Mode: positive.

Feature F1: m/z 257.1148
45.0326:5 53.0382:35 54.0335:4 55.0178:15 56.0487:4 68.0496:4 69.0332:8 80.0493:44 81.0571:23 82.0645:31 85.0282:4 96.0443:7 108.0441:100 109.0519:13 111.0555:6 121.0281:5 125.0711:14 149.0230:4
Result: The ion is C11H17N2O5+. It comes off at 9.3 min.
Structure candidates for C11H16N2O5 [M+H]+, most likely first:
- 1-(beta-Ribofuranosyl)-1,4-dihydronicotinamide, NC(=O)C1=CN(C2OC(CO)C(O)C2O)C=CC1 (0.48)
- not listed (0.52)
Fragment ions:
- 149.0230 C8H5O3+ (loss of C3H12N2O2)
- 125.0711 C6H9N2O+ (loss of C5H8O4)
- 121.0281 C7H5O2+ (loss of C4H12N2O3)
- 111.0555 C5H7N2O+ (loss of C6H10O4)
- 109.0519 C6H7NO+•
- 108.0441 C6H6NO+ (loss of C5H11NO4)
- 96.0443 C5H6NO+ (loss of C6H11NO4)
- 85.0282 C4H5O2+ (loss of C7H12N2O3)
- 82.0645 C5H8N+ (loss of C6H9NO5)
- 80.0493 C5H6N+ (loss of C6H11NO5)
- 69.0332 C4H5O+ (loss of C7H12N2O4)
- 55.0178 C3H3O+
- 54.0335 C3H4N+
- 53.0382 C4H5+
- 45.0326 C2H5O+

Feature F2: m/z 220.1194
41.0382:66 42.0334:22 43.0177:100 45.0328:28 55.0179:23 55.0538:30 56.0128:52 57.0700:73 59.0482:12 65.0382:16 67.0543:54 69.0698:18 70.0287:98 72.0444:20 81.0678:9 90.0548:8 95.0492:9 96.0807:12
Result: Level 2: pantothenic acid | C9H17NO5 | [M+H]+ | CC(C)(CO)C(O)C(=O)NCCC(=O)O No standard was run, so an isomer is possible. It comes off at 9.2 min.
Fragment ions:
- 96.0807 C6H10N+ (loss of C3H8O5)
- 95.0492 C6H7O+ (loss of C3H11NO4)
- 72.0444 C3H6NO+ (loss of C6H12O4)
- 70.0287 C3H4NO+ (loss of C6H14O4)
- 67.0543 C5H7+ (loss of C4H11NO5)
- 65.0382 C5H5+ (loss of C4H13NO5)
- 59.0482 C3H7O+ (loss of C6H11NO4)
- 57.0700 C4H9+ (loss of C5H9NO5)
- 56.0128 C2H2NO+ (loss of C7H16O4)
- 55.0538 C4H7+ (loss of C5H11NO5)
- 55.0179 C3H3O+ (loss of C6H15NO4)
- 45.0328 C2H5O+ (loss of C7H13NO4)
- 43.0177 C2H3O+ (loss of C7H15NO4)
- 42.0334 C2H4N+ (loss of C7H14O5)
- 41.0382 C3H5+ (loss of C6H13NO5)

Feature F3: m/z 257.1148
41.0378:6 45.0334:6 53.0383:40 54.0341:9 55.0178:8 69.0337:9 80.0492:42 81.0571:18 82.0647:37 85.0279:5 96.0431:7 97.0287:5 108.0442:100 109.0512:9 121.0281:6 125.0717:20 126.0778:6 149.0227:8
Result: The ion is C11H17N2O5+. It comes off at 9.2 min.
Structure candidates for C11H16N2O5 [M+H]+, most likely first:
- 1-(beta-Ribofuranosyl)-1,4-dihydronicotinamide, NC(=O)C1=CN(C2OC(CO)C(O)C2O)C=CC1 (0.48)
- not listed (0.52)
Fragment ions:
- 149.0227 C8H5O3+ (loss of C3H12N2O2)
- 125.0717 C6H9N2O+ (loss of C5H8O4)
- 121.0281 C7H5O2+ (loss of C4H12N2O3)
- 108.0442 C6H6NO+ (loss of C5H11NO4)
- 97.0287 C5H5O2+ (loss of C6H12N2O3)
- 85.0279 C4H5O2+ (loss of C7H12N2O3)
- 82.0647 C5H8N+ (loss of C6H9NO5)
- 80.0492 C5H6N+ (loss of C6H11NO5)
- 69.0337 C4H5O+ (loss of C7H12N2O4)
- 55.0178 C3H3O+
- 54.0341 C3H4N+
- 53.0383 C4H5+
- 45.0334 C2H5O+
- 41.0378 C3H5+

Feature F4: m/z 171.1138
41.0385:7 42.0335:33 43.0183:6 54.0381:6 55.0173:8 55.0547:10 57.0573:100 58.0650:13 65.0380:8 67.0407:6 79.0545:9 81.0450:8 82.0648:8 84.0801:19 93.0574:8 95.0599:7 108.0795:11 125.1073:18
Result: Ion C8H15N2O2+, likely [M+H]+ of C8H14N2O2; structure open. It comes off at 8.4 min.
Fragment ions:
- 125.1073 C7H13N2+ (loss of CH2O2)
- 95.0599 C5H7N2+ (loss of C3H8O2)
- 84.0801 C5H10N+ (loss of C3H5NO2)
- 82.0648 C5H8N+ (loss of C3H7NO2)
- 81.0450 C4H5N2+ (loss of C4H10O2)
- 79.0545 C6H7+ (loss of C2H8N2O2)
- 65.0380 C5H5+ (loss of C3H10N2O2)
- 58.0650 C3H8N+ (loss of C5H7NO2)
- 55.0547 C4H7+ (loss of C4H8N2O2)
- 55.0173 C3H3O+ (loss of C5H12N2O)
- 43.0183 C2H3O+ (loss of C6H12N2O)
- 42.0335 C2H4N+ (loss of C6H11NO2)
- 41.0385 C3H5+ (loss of C5H10N2O2)

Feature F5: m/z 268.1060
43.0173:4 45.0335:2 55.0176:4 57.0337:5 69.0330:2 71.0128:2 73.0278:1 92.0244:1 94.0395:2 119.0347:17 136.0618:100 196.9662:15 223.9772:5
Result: Putatively Adenosine (C10H13N5O4, [M+H]+): C1(O)C(O)C(CO)OC1n1cnc2c(N)ncnc21 Stereochemistry is not determined. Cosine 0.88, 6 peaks. It comes off at 9.1 min.
Fragment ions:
- 136.0618 C5H6N5+ protonated adenine
- 119.0347 C5H3N4+ (loss of C5H11NO4)
- 94.0395 C4H4N3+ (loss of C6H10N2O4)
- 92.0244 C4H2N3+ (loss of C6H12N2O4)
- 57.0337 C3H5O+
- 55.0176 C3H3O+

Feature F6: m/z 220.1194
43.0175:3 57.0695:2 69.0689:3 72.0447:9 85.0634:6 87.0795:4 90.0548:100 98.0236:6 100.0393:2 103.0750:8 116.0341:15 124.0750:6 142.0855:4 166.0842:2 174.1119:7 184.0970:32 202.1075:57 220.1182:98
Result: Level 2: pantothenic acid | C9H17NO5 | [M+H]+ | CC(C)(CO)C(O)C(=O)NCCC(=O)O. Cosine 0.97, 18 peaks. It comes off at 8.7 min.
Fragment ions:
- 220.1182 precursor
- 202.1075 C9H16NO4+ (loss of H2O)
- 184.0970 C9H14NO3+ (loss of 2 H2O)
- 174.1119 C8H16NO3+ (loss of CH2O2)
- 142.0855 C7H12NO2+ (loss of C2H6O3)
- 124.0750 C7H10NO+ (loss of C2H8O4)
- 116.0341 C4H6NO3+ from *C(=O)NCCC(=O)O
- 103.0750 C5H11O2+ from *C(O)C(C)(C)CO
- 100.0393 C4H6NO2+ (loss of C5H12O3)
- 98.0236 C4H4NO2+ (loss of C5H14O3)
- 90.0548 C3H8NO2+ (loss of C6H10O3)
- 87.0795 C5H11O+ (loss of C4H7NO4)
- 72.0447 C3H6NO+ (loss of C6H12O4)
- 69.0689 C5H9+ (loss of C4H9NO5)
- 57.0695 C4H9+ (loss of C5H9NO5)

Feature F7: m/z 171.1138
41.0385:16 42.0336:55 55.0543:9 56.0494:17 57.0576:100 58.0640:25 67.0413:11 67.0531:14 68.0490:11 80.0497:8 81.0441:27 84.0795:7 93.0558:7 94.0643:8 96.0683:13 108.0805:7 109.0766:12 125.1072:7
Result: Ion C8H15N2O2+, likely [M+H]+ of C8H14N2O2; structure open. It comes off at 8.5 min.
Fragment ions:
- 125.1072 C7H13N2+ (loss of CH2O2)
- 109.0766 C6H9N2+ (loss of C2H6O2)
- 108.0805 C7H10N+ (loss of CH5NO2)
- 94.0643 C6H8N+ (loss of C2H7NO2)
- 81.0441 C4H5N2+ (loss of C4H10O2)
- 80.0497 C5H6N+ (loss of C3H9NO2)
- 68.0490 C4H6N+ (loss of C4H9NO2)
- 58.0640 C3H8N+ (loss of C5H7NO2)
- 56.0494 C3H6N+ (loss of C5H9NO2)
- 55.0543 C4H7+ (loss of C4H8N2O2)
- 42.0336 C2H4N+ (loss of C6H11NO2)
- 41.0385 C3H5+ (loss of C5H10N2O2)

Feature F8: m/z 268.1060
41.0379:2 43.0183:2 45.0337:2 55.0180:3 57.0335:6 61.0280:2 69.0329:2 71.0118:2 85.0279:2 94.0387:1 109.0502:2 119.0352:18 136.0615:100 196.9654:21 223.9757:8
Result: Formula C10H13N5O4, ion [M+H]+. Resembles Adenosine (Nc1ncnc2c1ncn2C1OC(CO)C(O)C1O) but not peak for peak; possibly an isomer. Compound class: Nucleosides, nucleotides, and analogues > Purine nucleosides. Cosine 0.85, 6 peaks. It comes off at 9.0 min.
Fragment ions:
- 136.0615 C5H6N5+ (loss of C5H8O4)
- 119.0352 C5H3N4+ (loss of C5H11NO4)
- 57.0335 C3H5O+
- 55.0180 C3H3O+

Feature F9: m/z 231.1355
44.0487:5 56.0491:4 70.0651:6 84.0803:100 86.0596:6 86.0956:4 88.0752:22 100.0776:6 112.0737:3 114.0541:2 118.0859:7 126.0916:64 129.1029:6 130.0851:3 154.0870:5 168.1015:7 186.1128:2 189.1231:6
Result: Ion C10H19N2O4+, likely [M+H]+ of C10H18N2O4; structure open. It comes off at 8.6 min.
Structure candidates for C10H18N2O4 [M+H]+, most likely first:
- N,N'-Diacetyl-lysine, CC(=O)NCCCCC(NC(C)=O)C(=O)O (0.62)
- not listed (0.38)
Fragment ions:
- 189.1231 C8H17N2O3+ (loss of C2H2O)
- 168.1015 C9H14NO2+ (loss of CH5NO2)
- 129.1029 C6H13N2O+ (loss of C4H6O3)
- 126.0916 C7H12NO+ (loss of C3H7NO3)
- 118.0859 C5H12NO2+ (loss of C5H7NO2)
- 88.0752 C4H10NO+ (loss of C6H9NO3)
- 86.0956 C5H12N+ (loss of C5H7NO4)
- 86.0596 C4H8NO+ (loss of C6H11NO3)
- 84.0803 C5H10N+ (loss of C5H9NO4)
- 70.0651 C4H8N+ (loss of C6H11NO4)
- 44.0487 C2H6N+ (loss of C8H13NO4)

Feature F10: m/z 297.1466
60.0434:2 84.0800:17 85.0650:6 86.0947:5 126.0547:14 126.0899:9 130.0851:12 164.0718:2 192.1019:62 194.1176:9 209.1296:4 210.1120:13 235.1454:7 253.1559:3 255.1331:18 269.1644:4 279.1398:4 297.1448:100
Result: Ion C14H21N2O5+, likely [M+H]+ of C14H20N2O5; structure open. Class: Carboxylic acids and derivatives. It comes off at 8.5 min.
Structure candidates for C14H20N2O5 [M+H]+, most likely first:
- CC(=O)NC(CCCCn1cc(O)c(=O)cc1C)C(=O)O (in silico) (0.07)
- CC(=O)NC(CCCCn1ccc(=O)c(O)c1C)C(=O)O (in silico) (0.05)
- CC(=O)NC(CCCCNCC(=O)c1ccco1)C(=O)O (in silico) (0.04)
- not listed (0.84)
Fragment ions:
- 297.1448 precursor
- 255.1331 C12H19N2O4+ (loss of C2H2O)
- 210.1120 C11H16NO3+ (loss of C3H5NO2)
- 194.1176 C11H16NO2+ (loss of C3H5NO3)
- 192.1019 C11H14NO2+ (loss of C3H7NO3)
- 130.0851 C6H12NO2+ (loss of C8H9NO3)
- 126.0547 C6H8NO2+ (loss of C8H13NO3)
- 85.0650 C5H9O+
- 84.0800 C5H10N+

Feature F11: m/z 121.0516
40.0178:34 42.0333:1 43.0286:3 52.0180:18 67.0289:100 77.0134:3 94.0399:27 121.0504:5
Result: [M+H]+ of Purine (C5H4N4); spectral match. c1ncc2nc[nH]c2n1. Belongs to Organoheterocyclic compounds > Imidazopyrimidines. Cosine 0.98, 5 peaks. It comes off at 8.5 min.
Fragment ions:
- 121.0504 precursor
- 94.0399 C4H4N3+ (loss of HCN)
- 67.0289 C3H3N2+ (loss of C2H2N2)
- 52.0180 C3H2N+ (loss of C2H3N3)
- 40.0178 C2H2N+ (loss of C3H3N3)

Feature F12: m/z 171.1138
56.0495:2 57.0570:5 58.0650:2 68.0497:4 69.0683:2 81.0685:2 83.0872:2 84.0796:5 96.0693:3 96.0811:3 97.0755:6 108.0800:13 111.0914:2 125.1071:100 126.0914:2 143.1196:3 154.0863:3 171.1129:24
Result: Ion C8H15N2O2+, likely [M+H]+ of C8H14N2O2; structure open. Class: Carboxylic acids and derivatives. It comes off at 8.5 min.
Fragment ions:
- 171.1129 precursor
- 125.1071 C7H13N2+ (loss of CH2O2)
- 108.0800 C7H10N+ (loss of CH5NO2)
- 97.0755 C5H9N2+ (loss of C3H6O2)

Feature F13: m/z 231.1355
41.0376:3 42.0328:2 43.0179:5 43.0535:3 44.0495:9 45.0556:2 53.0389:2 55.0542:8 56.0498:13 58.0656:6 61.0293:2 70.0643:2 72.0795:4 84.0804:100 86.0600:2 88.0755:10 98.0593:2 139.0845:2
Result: The ion is C10H19N2O4+. It comes off at 8.6 min.
Fragment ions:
- 88.0755 C4H10NO+ (loss of C6H9NO3)
- 84.0804 C5H10N+ (loss of C5H9NO4)
- 58.0656 C3H8N+ (loss of C7H11NO4)
- 56.0498 C3H6N+ (loss of C7H13NO4)
- 55.0542 C4H7+ (loss of C6H12N2O4)
- 44.0495 C2H6N+ (loss of C8H13NO4)
- 43.0179 C2H3O+ (loss of C8H16N2O3)

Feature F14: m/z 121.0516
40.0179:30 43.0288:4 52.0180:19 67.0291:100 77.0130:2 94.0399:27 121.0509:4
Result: Level 2: Purine | C5H4N4 | [M+H]+ | c1ncc2nc[nH]c2n1. (Organoheterocyclic compounds / Imidazopyrimidines). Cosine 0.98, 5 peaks. It comes off at 8.4 min.
Fragment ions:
- 121.0509 precursor
- 94.0399 C4H4N3+ (loss of HCN)
- 67.0291 C3H3N2+ (loss of C2H2N2)
- 52.0180 C3H2N+ (loss of C2H3N3)
- 40.0179 C2H2N+ (loss of C3H3N3)

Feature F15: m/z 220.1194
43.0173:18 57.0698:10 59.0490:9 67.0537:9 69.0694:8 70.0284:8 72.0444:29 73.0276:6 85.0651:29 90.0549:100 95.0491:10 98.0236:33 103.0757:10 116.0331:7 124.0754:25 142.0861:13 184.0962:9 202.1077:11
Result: pantothenic acid, C9H17NO5, [M+H]+, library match (level 2). SMILES CC(C)(CO)C(O)C(=O)NCCC(=O)O No standard was run, so an isomer is possible. Compound class: Organooxygen compounds. It comes off at 9.2 min.
Fragment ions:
- 202.1077 C9H16NO4+ (loss of H2O)
- 184.0962 C9H14NO3+ (loss of 2 H2O)
- 142.0861 C7H12NO2+ (loss of C2H6O3)
- 124.0754 C7H10NO+ (loss of C2H8O4)
- 116.0331 C4H6NO3+ from *C(=O)NCCC(=O)O
- 103.0757 C5H11O2+ from *C(O)C(C)(C)CO
- 98.0236 C4H4NO2+ (loss of C5H14O3)
- 95.0491 C6H7O+ (loss of C3H11NO4)
- 90.0549 C3H8NO2+ (loss of C6H10O3)
- 85.0651 C5H9O+ (loss of C4H9NO4)
- 73.0276 C3H5O2+ (loss of C6H13NO3)
- 72.0444 C3H6NO+ (loss of C6H12O4)
- 70.0284 C3H4NO+ (loss of C6H14O4)
- 69.0694 C5H9+ (loss of C4H9NO5)
- 67.0537 C5H7+ (loss of C4H11NO5)
- 59.0490 C3H7O+ (loss of C6H11NO4)
- 57.0698 C4H9+ (loss of C5H9NO5)
- 43.0173 C2H3O+ (loss of C7H15NO4)

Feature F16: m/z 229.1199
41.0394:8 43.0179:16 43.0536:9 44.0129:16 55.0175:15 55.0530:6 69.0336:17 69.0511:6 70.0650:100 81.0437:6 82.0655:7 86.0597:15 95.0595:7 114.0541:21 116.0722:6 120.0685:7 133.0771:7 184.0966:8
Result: Ion C10H17N2O4+, likely [M+H]+ of C10H16N2O4; structure open. Class: Carboxylic acids and derivatives. It comes off at 8.9 min.
Structure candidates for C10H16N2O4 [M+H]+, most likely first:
- NC(=O)CCCC(=O)N1CCCC1C(=O)O (in silico) (0.13)
- CC(CC(N)=O)C(=O)N1CCCC1C(=O)O (0.04)
- not listed (0.83)
Fragment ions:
- 184.0966 C9H14NO3+ (loss of CH3NO)
- 114.0541 C5H8NO2+ (loss of C5H9NO2)
- 95.0595 C5H7N2+ (loss of C5H10O4)
- 86.0597 C4H8NO+ (loss of C6H9NO3)
- 82.0655 C5H8N+ (loss of C5H9NO4)
- 81.0437 C4H5N2+ (loss of C6H12O4)
- 70.0650 C4H8N+ (loss of C6H9NO4)
- 69.0336 C4H5O+ (loss of C6H12N2O3)
- 55.0175 C3H3O+ (loss of C7H14N2O3)
- 44.0129 CH2NO+ (loss of C9H15NO3)
- 43.0536 C3H7+ (loss of C7H10N2O4)
- 43.0179 C2H3O+ (loss of C8H14N2O3)
- 41.0394 C3H5+ (loss of C7H12N2O4)

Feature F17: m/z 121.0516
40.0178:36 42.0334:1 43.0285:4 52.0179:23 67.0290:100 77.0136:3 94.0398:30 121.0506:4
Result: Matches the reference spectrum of Purine. Formula C5H4N4, ion [M+H]+, structure c1ncc2nc[nH]c2n1. Belongs to Imidazopyrimidines. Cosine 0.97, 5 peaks. It comes off at 9.0 min.
Fragment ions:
- 121.0506 precursor
- 94.0398 C4H4N3+ (loss of HCN)
- 67.0290 C3H3N2+ (loss of C2H2N2)
- 52.0179 C3H2N+ (loss of C2H3N3)
- 40.0178 C2H2N+ (loss of C3H3N3)

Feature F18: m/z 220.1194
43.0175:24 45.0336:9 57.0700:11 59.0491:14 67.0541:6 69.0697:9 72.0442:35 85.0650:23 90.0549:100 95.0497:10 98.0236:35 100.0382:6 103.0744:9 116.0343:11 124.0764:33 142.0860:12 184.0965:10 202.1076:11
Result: C9H17NO5, seen as [M+H]+. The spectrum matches pantothenic acid, CC(C)(CO)C(O)C(=O)NCCC(=O)O (MSI level 2). A positional isomer or stereoisomer could give the same spectrum. It comes off at 8.7 min.
Fragment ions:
- 202.1076 C9H16NO4+ (loss of H2O)
- 184.0965 C9H14NO3+ (loss of 2 H2O)
- 142.0860 C7H12NO2+ (loss of C2H6O3)
- 124.0764 C7H10NO+ (loss of C2H8O4)
- 116.0343 C4H6NO3+ from *C(=O)NCCC(=O)O
- 103.0744 C5H11O2+ from *C(O)C(C)(C)CO
- 100.0382 C4H6NO2+ (loss of C5H12O3)
- 98.0236 C4H4NO2+ (loss of C5H14O3)
- 95.0497 C6H7O+ (loss of C3H11NO4)
- 90.0549 C3H8NO2+ (loss of C6H10O3)
- 85.0650 C5H9O+ (loss of C4H9NO4)
- 72.0442 C3H6NO+ (loss of C6H12O4)
- 69.0697 C5H9+ (loss of C4H9NO5)
- 67.0541 C5H7+ (loss of C4H11NO5)
- 59.0491 C3H7O+ (loss of C6H11NO4)
- 57.0700 C4H9+ (loss of C5H9NO5)
- 45.0336 C2H5O+ (loss of C7H13NO4)
- 43.0175 C2H3O+ (loss of C7H15NO4)

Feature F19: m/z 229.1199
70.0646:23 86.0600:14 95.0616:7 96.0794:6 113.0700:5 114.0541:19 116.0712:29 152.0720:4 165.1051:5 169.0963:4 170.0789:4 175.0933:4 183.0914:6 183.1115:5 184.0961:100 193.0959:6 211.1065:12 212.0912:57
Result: Ion C10H17N2O4+, likely [M+H]+ of C10H16N2O4; structure open. Class: Carboxylic acids and derivatives. It comes off at 8.9 min.
Structure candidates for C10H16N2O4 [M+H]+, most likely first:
- NC(=O)CCCC(=O)N1CCCC1C(=O)O (in silico) (0.19)
- CC(CC(N)=O)C(=O)N1CCCC1C(=O)O (0.07)
- not listed (0.74)
Fragment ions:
- 212.0912 C10H14NO4+ (loss of NH3)
- 211.1065 C10H15N2O3+ (loss of H2O)
- 184.0961 C9H14NO3+ (loss of CH3NO)
- 116.0712 C5H10NO2+ (loss of C5H7NO2)
- 114.0541 C5H8NO2+ (loss of C5H9NO2)
- 113.0700 C5H9N2O+ (loss of C5H8O3)
- 86.0600 C4H8NO+ (loss of C6H9NO3)
- 70.0646 C4H8N+ (loss of C6H9NO4)

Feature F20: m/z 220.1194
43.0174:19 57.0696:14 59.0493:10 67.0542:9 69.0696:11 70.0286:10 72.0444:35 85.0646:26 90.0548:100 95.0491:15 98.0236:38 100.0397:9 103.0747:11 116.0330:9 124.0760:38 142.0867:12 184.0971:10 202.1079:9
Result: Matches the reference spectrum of pantothenic acid. Formula C9H17NO5, ion [M+H]+, structure CC(C)(CO)C(O)C(=O)NCCC(=O)O. Regioisomers cannot be ruled out by MS2. It comes off at 8.6 min.
Fragment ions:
- 202.1079 C9H16NO4+ (loss of H2O)
- 184.0971 C9H14NO3+ (loss of 2 H2O)
- 142.0867 C7H12NO2+ (loss of C2H6O3)
- 124.0760 C7H10NO+ (loss of C2H8O4)
- 103.0747 C5H11O2+ from *C(O)C(C)(C)CO
- 100.0397 C4H6NO2+ (loss of C5H12O3)
- 98.0236 C4H4NO2+ (loss of C5H14O3)
- 95.0491 C6H7O+ (loss of C3H11NO4)
- 90.0548 C3H8NO2+ (loss of C6H10O3)
- 85.0646 C5H9O+ (loss of C4H9NO4)
- 72.0444 C3H6NO+ (loss of C6H12O4)
- 70.0286 C3H4NO+ (loss of C6H14O4)
- 69.0696 C5H9+ (loss of C4H9NO5)
- 67.0542 C5H7+ (loss of C4H11NO5)
- 59.0493 C3H7O+ (loss of C6H11NO4)
- 57.0696 C4H9+ (loss of C5H9NO5)
- 43.0174 C2H3O+ (loss of C7H15NO4)

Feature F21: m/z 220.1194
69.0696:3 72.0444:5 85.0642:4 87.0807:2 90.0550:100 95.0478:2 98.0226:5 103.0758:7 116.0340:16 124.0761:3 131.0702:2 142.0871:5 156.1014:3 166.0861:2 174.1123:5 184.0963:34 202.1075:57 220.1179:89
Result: Putatively pantothenic acid (C9H17NO5, [M+H]+): CC(C)(CO)C(O)C(=O)NCCC(=O)O Stereochemistry is not determined. Class: Organic oxygen compounds / Organooxygen compounds. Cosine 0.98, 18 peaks. It comes off at 8.6 min.
Fragment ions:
- 220.1179 precursor
- 202.1075 C9H16NO4+ (loss of H2O)
- 184.0963 C9H14NO3+ (loss of 2 H2O)
- 174.1123 C8H16NO3+ (loss of CH2O2)
- 166.0861 C9H12NO2+ (loss of 3 H2O)
- 156.1014 C8H14NO2+ (loss of CH2O2 + H2O)
- 131.0702 C6H11O3+ from *C(=O)C(O)C(C)(C)CO
- 124.0761 C7H10NO+ (loss of C2H8O4)
- 116.0340 C4H6NO3+ from *C(=O)NCCC(=O)O
- 103.0758 C5H11O2+ from *C(O)C(C)(C)CO
- 98.0226 C4H4NO2+ (loss of C5H14O3)
- 90.0550 C3H8NO2+ (loss of C6H10O3)
- 87.0807 C5H11O+ (loss of C4H7NO4)
- 85.0642 C5H9O+ (loss of C4H9NO4)
- 72.0444 C3H6NO+ (loss of C6H12O4)
- 69.0696 C5H9+ (loss of C4H9NO5)

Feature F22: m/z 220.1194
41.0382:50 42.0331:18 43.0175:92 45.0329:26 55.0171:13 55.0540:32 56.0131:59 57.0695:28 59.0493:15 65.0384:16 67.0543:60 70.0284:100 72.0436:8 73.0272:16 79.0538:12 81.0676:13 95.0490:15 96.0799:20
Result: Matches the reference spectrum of pantothenic acid. Formula C9H17NO5, ion [M+H]+, structure CC(C)(CO)C(O)C(=O)NCCC(=O)O. It comes off at 8.6 min.
Fragment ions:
- 96.0799 C6H10N+ (loss of C3H8O5)
- 95.0490 C6H7O+ (loss of C3H11NO4)
- 79.0538 C6H7+ (loss of C3H11NO5)
- 72.0436 C3H6NO+ (loss of C6H12O4)
- 70.0284 C3H4NO+ (loss of C6H14O4)
- 67.0543 C5H7+ (loss of C4H11NO5)
- 65.0384 C5H5+ (loss of C4H13NO5)
- 59.0493 C3H7O+ (loss of C6H11NO4)
- 57.0695 C4H9+ (loss of C5H9NO5)
- 56.0131 C2H2NO+ (loss of C7H16O4)
- 55.0540 C4H7+ (loss of C5H11NO5)
- 55.0171 C3H3O+ (loss of C6H15NO4)
- 45.0329 C2H5O+ (loss of C7H13NO4)
- 43.0175 C2H3O+ (loss of C7H15NO4)
- 42.0331 C2H4N+ (loss of C7H14O5)
- 41.0382 C3H5+ (loss of C6H13NO5)

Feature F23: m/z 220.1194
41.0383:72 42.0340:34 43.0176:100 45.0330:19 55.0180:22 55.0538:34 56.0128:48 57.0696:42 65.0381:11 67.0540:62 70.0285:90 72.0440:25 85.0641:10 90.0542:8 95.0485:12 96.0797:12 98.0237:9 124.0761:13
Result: C9H17NO5, seen as [M+H]+. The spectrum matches pantothenic acid, CC(C)(CO)C(O)C(=O)NCCC(=O)O (MSI level 2). Belongs to Organooxygen compounds. It comes off at 8.7 min.
Fragment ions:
- 124.0761 C7H10NO+ (loss of C2H8O4)
- 98.0237 C4H4NO2+ (loss of C5H14O3)
- 96.0797 C6H10N+ (loss of C3H8O5)
- 95.0485 C6H7O+ (loss of C3H11NO4)
- 72.0440 C3H6NO+ (loss of C6H12O4)
- 70.0285 C3H4NO+ (loss of C6H14O4)
- 67.0540 C5H7+ (loss of C4H11NO5)
- 65.0381 C5H5+ (loss of C4H13NO5)
- 57.0696 C4H9+ (loss of C5H9NO5)
- 56.0128 C2H2NO+ (loss of C7H16O4)
- 55.0538 C4H7+ (loss of C5H11NO5)
- 55.0180 C3H3O+ (loss of C6H15NO4)
- 45.0330 C2H5O+ (loss of C7H13NO4)
- 43.0176 C2H3O+ (loss of C7H15NO4)
- 42.0340 C2H4N+ (loss of C7H14O5)
- 41.0383 C3H5+ (loss of C6H13NO5)

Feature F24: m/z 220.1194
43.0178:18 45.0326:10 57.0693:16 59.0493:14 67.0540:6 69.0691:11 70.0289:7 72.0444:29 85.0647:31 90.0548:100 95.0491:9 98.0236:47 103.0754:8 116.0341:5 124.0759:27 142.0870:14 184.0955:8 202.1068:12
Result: [M+H]+, C9H17NO5, CC(C)(CO)C(O)C(=O)NCCC(=O)O, pantothenic acid [level 2] Stereochemistry is not determined. It comes off at 9.1 min.
Fragment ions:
- 202.1068 C9H16NO4+ (loss of H2O)
- 142.0870 C7H12NO2+ (loss of C2H6O3)
- 124.0759 C7H10NO+ (loss of C2H8O4)
- 116.0341 C4H6NO3+ from *C(=O)NCCC(=O)O
- 103.0754 C5H11O2+ from *C(O)C(C)(C)CO
- 98.0236 C4H4NO2+ (loss of C5H14O3)
- 95.0491 C6H7O+ (loss of C3H11NO4)
- 90.0548 C3H8NO2+ (loss of C6H10O3)
- 85.0647 C5H9O+ (loss of C4H9NO4)
- 72.0444 C3H6NO+ (loss of C6H12O4)
- 70.0289 C3H4NO+ (loss of C6H14O4)
- 69.0691 C5H9+ (loss of C4H9NO5)
- 67.0540 C5H7+ (loss of C4H11NO5)
- 59.0493 C3H7O+ (loss of C6H11NO4)
- 57.0693 C4H9+ (loss of C5H9NO5)
- 45.0326 C2H5O+ (loss of C7H13NO4)
- 43.0178 C2H3O+ (loss of C7H15NO4)

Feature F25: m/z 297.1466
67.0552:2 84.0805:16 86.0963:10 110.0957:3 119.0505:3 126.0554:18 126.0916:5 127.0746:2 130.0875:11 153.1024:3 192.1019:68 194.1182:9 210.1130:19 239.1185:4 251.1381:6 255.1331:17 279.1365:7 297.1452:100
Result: Ion C14H21N2O5+, likely [M+H]+ of C14H20N2O5; structure open. It comes off at 8.7 min.
Structure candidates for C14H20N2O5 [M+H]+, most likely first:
- CC(=O)NC(CCCCn1cc(O)c(=O)cc1C)C(=O)O (in silico) (0.07)
- CC(=O)NC(CCCCn1ccc(=O)c(O)c1C)C(=O)O (in silico) (0.05)
- CC(=O)NC(CCCCNCC(=O)c1ccco1)C(=O)O (in silico) (0.04)
- not listed (0.84)
Fragment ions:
- 297.1452 precursor
- 255.1331 C12H19N2O4+ (loss of C2H2O)
- 251.1381 C13H19N2O3+ (loss of CH2O2)
- 210.1130 C11H16NO3+ (loss of C3H5NO2)
- 194.1182 C11H16NO2+ (loss of C3H5NO3)
- 192.1019 C11H14NO2+ (loss of C3H7NO3)
- 153.1024 C8H13N2O+ (loss of C6H8O4)
- 126.0916 C7H12NO+ (loss of C7H9NO4)
- 126.0554 C6H8NO2+ (loss of C8H13NO3)
- 110.0957 C7H12N+ (loss of C7H9NO5)
- 86.0963 C5H12N+
- 84.0805 C5H10N+

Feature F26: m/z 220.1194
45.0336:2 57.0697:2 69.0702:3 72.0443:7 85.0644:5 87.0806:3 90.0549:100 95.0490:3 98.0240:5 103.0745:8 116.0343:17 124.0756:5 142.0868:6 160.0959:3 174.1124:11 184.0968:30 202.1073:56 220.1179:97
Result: [M+H]+, C9H17NO5, CC(C)(CO)C(O)C(=O)NCCC(=O)O, pantothenic acid [level 2]. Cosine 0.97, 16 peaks. It comes off at 9.2 min.
Fragment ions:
- 220.1179 precursor
- 202.1073 C9H16NO4+ (loss of H2O)
- 184.0968 C9H14NO3+ (loss of 2 H2O)
- 174.1124 C8H16NO3+ (loss of CH2O2)
- 160.0959 C7H14NO3+ from *CNC(=O)C(O)C(C)(C)CO
- 142.0868 C7H12NO2+ (loss of C2H6O3)
- 124.0756 C7H10NO+ (loss of C2H8O4)
- 116.0343 C4H6NO3+ from *C(=O)NCCC(=O)O
- 103.0745 C5H11O2+ from *C(O)C(C)(C)CO
- 98.0240 C4H4NO2+ (loss of C5H14O3)
- 95.0490 C6H7O+ (loss of C3H11NO4)
- 90.0549 C3H8NO2+ (loss of C6H10O3)
- 87.0806 C5H11O+ (loss of C4H7NO4)
- 85.0644 C5H9O+ (loss of C4H9NO4)
- 72.0443 C3H6NO+ (loss of C6H12O4)
- 69.0702 C5H9+ (loss of C4H9NO5)
- 57.0697 C4H9+ (loss of C5H9NO5)

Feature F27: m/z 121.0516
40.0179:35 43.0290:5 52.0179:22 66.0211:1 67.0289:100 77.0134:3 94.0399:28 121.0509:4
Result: [M+H]+, C5H4N4, c1ncc2nc[nH]c2n1, Purine [level 2] No standard was run, so an isomer is possible. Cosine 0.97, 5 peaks. It comes off at 8.9 min.
Fragment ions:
- 121.0509 precursor
- 94.0399 C4H4N3+ (loss of HCN)
- 67.0289 C3H3N2+ (loss of C2H2N2)
- 52.0179 C3H2N+ (loss of C2H3N3)
- 40.0179 C2H2N+ (loss of C3H3N3)

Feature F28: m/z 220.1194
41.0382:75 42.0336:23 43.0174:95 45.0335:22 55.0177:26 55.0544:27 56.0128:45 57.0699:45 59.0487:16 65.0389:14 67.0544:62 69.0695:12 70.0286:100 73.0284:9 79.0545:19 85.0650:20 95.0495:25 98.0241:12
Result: Neutral formula C9H17NO5 ([M+H]+); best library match pantothenic acid, SMILES CC(C)(CO)C(O)C(=O)NCCC(=O)O. Compound class: Organooxygen compounds. It comes off at 9.1 min.
Fragment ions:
- 98.0241 C4H4NO2+ (loss of C5H14O3)
- 95.0495 C6H7O+ (loss of C3H11NO4)
- 79.0545 C6H7+ (loss of C3H11NO5)
- 70.0286 C3H4NO+ (loss of C6H14O4)
- 67.0544 C5H7+ (loss of C4H11NO5)
- 65.0389 C5H5+ (loss of C4H13NO5)
- 59.0487 C3H7O+ (loss of C6H11NO4)
- 57.0699 C4H9+ (loss of C5H9NO5)
- 56.0128 C2H2NO+ (loss of C7H16O4)
- 55.0544 C4H7+ (loss of C5H11NO5)
- 55.0177 C3H3O+ (loss of C6H15NO4)
- 45.0335 C2H5O+ (loss of C7H13NO4)
- 43.0174 C2H3O+ (loss of C7H15NO4)
- 42.0336 C2H4N+ (loss of C7H14O5)
- 41.0382 C3H5+ (loss of C6H13NO5)

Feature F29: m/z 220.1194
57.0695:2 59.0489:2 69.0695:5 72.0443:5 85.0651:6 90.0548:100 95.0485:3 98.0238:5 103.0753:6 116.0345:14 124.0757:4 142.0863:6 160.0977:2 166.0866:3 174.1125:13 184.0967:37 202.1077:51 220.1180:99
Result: Putatively pantothenic acid (C9H17NO5, [M+H]+): CC(C)(CO)C(O)C(=O)NCCC(=O)O. (Organic oxygen compounds / Organooxygen compounds). It comes off at 9.1 min.
Fragment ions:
- 220.1180 precursor
- 202.1077 C9H16NO4+ (loss of H2O)
- 184.0967 C9H14NO3+ (loss of 2 H2O)
- 174.1125 C8H16NO3+ (loss of CH2O2)
- 166.0866 C9H12NO2+ (loss of 3 H2O)
- 142.0863 C7H12NO2+ (loss of C2H6O3)
- 124.0757 C7H10NO+ (loss of C2H8O4)
- 116.0345 C4H6NO3+ from *C(=O)NCCC(=O)O
- 103.0753 C5H11O2+ from *C(O)C(C)(C)CO
- 98.0238 C4H4NO2+ (loss of C5H14O3)
- 95.0485 C6H7O+ (loss of C3H11NO4)
- 90.0548 C3H8NO2+ (loss of C6H10O3)
- 85.0651 C5H9O+ (loss of C4H9NO4)
- 72.0443 C3H6NO+ (loss of C6H12O4)
- 69.0695 C5H9+ (loss of C4H9NO5)
- 59.0489 C3H7O+ (loss of C6H11NO4)
- 57.0695 C4H9+ (loss of C5H9NO5)

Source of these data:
Organism: Mus musculus
Mass spectrometer: Agilent 6545 series quadrupole
Mouse group: A
Time: day 14
Strain: C57BL/6
Material: feces
Project: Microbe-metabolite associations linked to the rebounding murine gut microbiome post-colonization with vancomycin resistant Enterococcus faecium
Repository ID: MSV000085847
